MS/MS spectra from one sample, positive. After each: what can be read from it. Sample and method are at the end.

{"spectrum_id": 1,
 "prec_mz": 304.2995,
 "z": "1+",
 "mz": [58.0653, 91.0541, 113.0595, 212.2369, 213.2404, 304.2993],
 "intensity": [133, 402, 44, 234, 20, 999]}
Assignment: Composition C21H38N+; not identified further. RT = 6.3 min.
Peak formulas, by exact mass: 58.0653 C3H8N+ | 91.0541 C7H7+ | 212.2369 C14H30N+ (C7H8 lost) | 304.2993 C21H38N+ (precursor)

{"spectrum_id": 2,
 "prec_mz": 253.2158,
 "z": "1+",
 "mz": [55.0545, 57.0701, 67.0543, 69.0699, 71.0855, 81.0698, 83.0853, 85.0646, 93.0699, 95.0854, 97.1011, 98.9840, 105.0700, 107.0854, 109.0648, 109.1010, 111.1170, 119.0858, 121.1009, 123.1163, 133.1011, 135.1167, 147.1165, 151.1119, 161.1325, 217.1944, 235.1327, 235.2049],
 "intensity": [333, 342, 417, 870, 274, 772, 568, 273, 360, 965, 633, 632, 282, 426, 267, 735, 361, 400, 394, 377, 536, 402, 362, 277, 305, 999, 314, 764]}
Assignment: Composition C16H29O2+; not identified further. Likely class: Fatty Acyls. RT = 6.4 min.
Peak formulas, by exact mass: 55.0545 C4H7+ | 57.0701 C4H9+ | 67.0543 C5H7+ | 69.0699 C5H9+ | 71.0855 C5H11+ | 81.0698 C6H9+ | 83.0853 C6H11+ | 85.0646 C5H9O+ | 93.0699 C7H9+ | 95.0854 C7H11+ | 97.1011 C7H13+ | 105.0700 C8H9+ | 107.0854 C8H11+ | 109.0648 C7H9O+ | 109.1010 C8H13+ | 111.1170 C8H15+ | 119.0858 C9H11+ | 121.1009 C9H13+ | 123.1163 C9H15+ | 133.1011 C10H13+ | 135.1167 C10H15+ | 151.1119 C10H15O+ | 217.1944 C16H25+ (2 H2O lost) | 235.2049 C16H27O+ (H2O lost)

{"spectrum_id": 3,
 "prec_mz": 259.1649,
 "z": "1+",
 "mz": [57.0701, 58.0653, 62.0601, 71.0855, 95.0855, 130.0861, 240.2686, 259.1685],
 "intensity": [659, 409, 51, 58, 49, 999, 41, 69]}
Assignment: Composition C12H23N2O4+; not identified further. RT = 6.4 min.
Peak formulas, by exact mass: 57.0701 C4H9+ | 58.0653 C3H8N+ | 62.0601 C2H8NO+ | 71.0855 C5H11+ | 95.0855 C7H11+ | 130.0861 C6H12NO2+

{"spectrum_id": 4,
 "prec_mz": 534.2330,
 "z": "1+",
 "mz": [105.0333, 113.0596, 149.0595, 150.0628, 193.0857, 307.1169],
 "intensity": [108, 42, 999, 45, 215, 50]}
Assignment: Ion C27H36NO10+, likely [M+NH4]+ of C27H32O10; structure open. RT = 6.4 min.
Peak formulas, by exact mass: 105.0333 C7H5O+ | 113.0596 C6H9O2+ | 149.0595 C9H9O2+ | 193.0857 C11H13O3+ | 307.1169 C16H19O6+
Chance of each structure for C27H32O10 [M+NH4]+: O=C(CCCC(=O)OCCOCCOC(=O)c1ccccc1)OCCOCCOC(=O)c1ccccc1 (in silico): 20% | not listed: 80%

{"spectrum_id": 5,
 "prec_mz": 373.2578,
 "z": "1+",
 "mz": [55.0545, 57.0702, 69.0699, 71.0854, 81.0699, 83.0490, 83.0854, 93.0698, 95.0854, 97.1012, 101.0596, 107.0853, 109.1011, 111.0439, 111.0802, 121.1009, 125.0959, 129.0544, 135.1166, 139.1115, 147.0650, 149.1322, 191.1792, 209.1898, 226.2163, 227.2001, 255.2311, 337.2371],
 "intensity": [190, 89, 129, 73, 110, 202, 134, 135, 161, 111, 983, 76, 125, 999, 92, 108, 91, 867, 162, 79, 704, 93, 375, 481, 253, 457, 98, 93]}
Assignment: Level 3: related to the [M+H]+ ion of 3-hydroxytetradecanoyl glutamic acid, CCCCCCCCCCCC(O)CC(=O)NC(CCC(=O)O)C(=O)O, with +CH -N (-0.9952 Da). (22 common, 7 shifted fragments) Ion C20H37O6+, neutral C20H36O6. The link is tentative. RT = 6.3 min.
Peak formulas, by exact mass: 55.0545 C4H7+ | 57.0702 C4H9+ | 69.0699 C5H9+ | 71.0854 C5H11+ | 81.0699 C6H9+ | 83.0490 C5H7O+ | 83.0854 C6H11+ | 93.0698 C7H9+ | 95.0854 C7H11+ | 97.1012 C7H13+ | 101.0596 C5H9O2+ | 107.0853 C8H11+ | 109.1011 C8H13+ | 111.0802 C7H11O+ | 121.1009 C9H13+ | 129.0544 C6H9O3+ | 135.1166 C10H15+ | 139.1115 C9H15O+ | 147.0650 C6H11O4+ | 149.1322 C11H17+ | 191.1792 C14H23+ | 209.1898 C14H25O+ | 255.2311 C16H31O2+ | 337.2371 C20H33O4+ (2 H2O lost)

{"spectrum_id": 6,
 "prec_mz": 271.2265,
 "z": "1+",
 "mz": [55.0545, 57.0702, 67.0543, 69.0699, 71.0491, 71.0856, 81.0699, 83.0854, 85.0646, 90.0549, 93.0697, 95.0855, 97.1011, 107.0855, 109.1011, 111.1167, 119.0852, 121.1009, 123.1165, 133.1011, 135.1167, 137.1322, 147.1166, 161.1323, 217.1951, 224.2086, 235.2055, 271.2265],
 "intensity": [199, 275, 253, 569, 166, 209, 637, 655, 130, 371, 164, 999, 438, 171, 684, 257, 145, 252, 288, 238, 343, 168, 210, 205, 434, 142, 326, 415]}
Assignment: Ion C16H31O3+, likely [M+H]+ of C16H30O3; structure open. RT = 6.5 min.
Peak formulas, by exact mass: 55.0545 C4H7+ | 57.0702 C4H9+ | 67.0543 C5H7+ | 69.0699 C5H9+ | 71.0491 C4H7O+ | 71.0856 C5H11+ | 81.0699 C6H9+ | 83.0854 C6H11+ | 85.0646 C5H9O+ | 93.0697 C7H9+ | 95.0855 C7H11+ | 97.1011 C7H13+ | 107.0855 C8H11+ | 109.1011 C8H13+ | 111.1167 C8H15+ | 119.0852 C9H11+ | 121.1009 C9H13+ | 123.1165 C9H15+ | 133.1011 C10H13+ | 135.1167 C10H15+ | 137.1322 C10H17+ | 147.1166 C11H15+ | 217.1951 C16H25+ (3 H2O lost) | 235.2055 C16H27O+ (2 H2O lost) | 271.2265 C16H31O3+ (precursor)

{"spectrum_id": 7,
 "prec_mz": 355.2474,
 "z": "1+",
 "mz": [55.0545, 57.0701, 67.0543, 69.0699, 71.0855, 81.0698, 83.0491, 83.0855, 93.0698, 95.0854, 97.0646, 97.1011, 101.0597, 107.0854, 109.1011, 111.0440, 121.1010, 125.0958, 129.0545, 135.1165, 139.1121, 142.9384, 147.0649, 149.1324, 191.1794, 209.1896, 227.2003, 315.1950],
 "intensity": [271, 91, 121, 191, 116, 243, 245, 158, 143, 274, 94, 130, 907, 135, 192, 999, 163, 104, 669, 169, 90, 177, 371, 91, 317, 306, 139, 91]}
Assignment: Composition C20H35O5+; not identified further. RT = 6.3 min.
Peak formulas, by exact mass: 55.0545 C4H7+ | 57.0701 C4H9+ | 67.0543 C5H7+ | 69.0699 C5H9+ | 71.0855 C5H11+ | 81.0698 C6H9+ | 83.0491 C5H7O+ | 83.0855 C6H11+ | 93.0698 C7H9+ | 95.0854 C7H11+ | 97.0646 C6H9O+ | 97.1011 C7H13+ | 101.0597 C5H9O2+ | 107.0854 C8H11+ | 109.1011 C8H13+ | 111.0440 C6H7O2+ | 121.1010 C9H13+ | 125.0958 C8H13O+ | 129.0545 C6H9O3+ | 135.1165 C10H15+ | 139.1121 C9H15O+ | 147.0649 C6H11O4+ | 149.1324 C11H17+ | 191.1794 C14H23+ | 209.1896 C14H25O+ | 227.2003 C14H27O2+

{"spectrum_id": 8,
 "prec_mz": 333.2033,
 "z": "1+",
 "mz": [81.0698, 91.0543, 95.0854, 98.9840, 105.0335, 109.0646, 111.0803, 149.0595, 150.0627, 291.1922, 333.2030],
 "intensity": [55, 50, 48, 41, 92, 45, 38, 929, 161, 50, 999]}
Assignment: Composition C18H30NaO4+; not identified further. Another ion of the same compound would help confirm this. RT = 6.4 min.
Peak formulas, by exact mass: 81.0698 C6H9+ | 91.0543 C7H7+ | 95.0854 C7H11+ | 105.0335 C7H5O+ | 109.0646 C7H9O+ | 111.0803 C7H11O+ | 149.0595 C9H9O2+ | 291.1922 C16H28NaO3+ (C2H2O lost) | 333.2030 C18H30NaO4+ (precursor)

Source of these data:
Source given for the study: built environment
MS platform: Q Exactive
Run details: setting: research building; material: leather surface swab; method: C18 positive ESI Q Exactive Plus; surface location: couch_Rarmrest; extract: 50% ethanol
Study: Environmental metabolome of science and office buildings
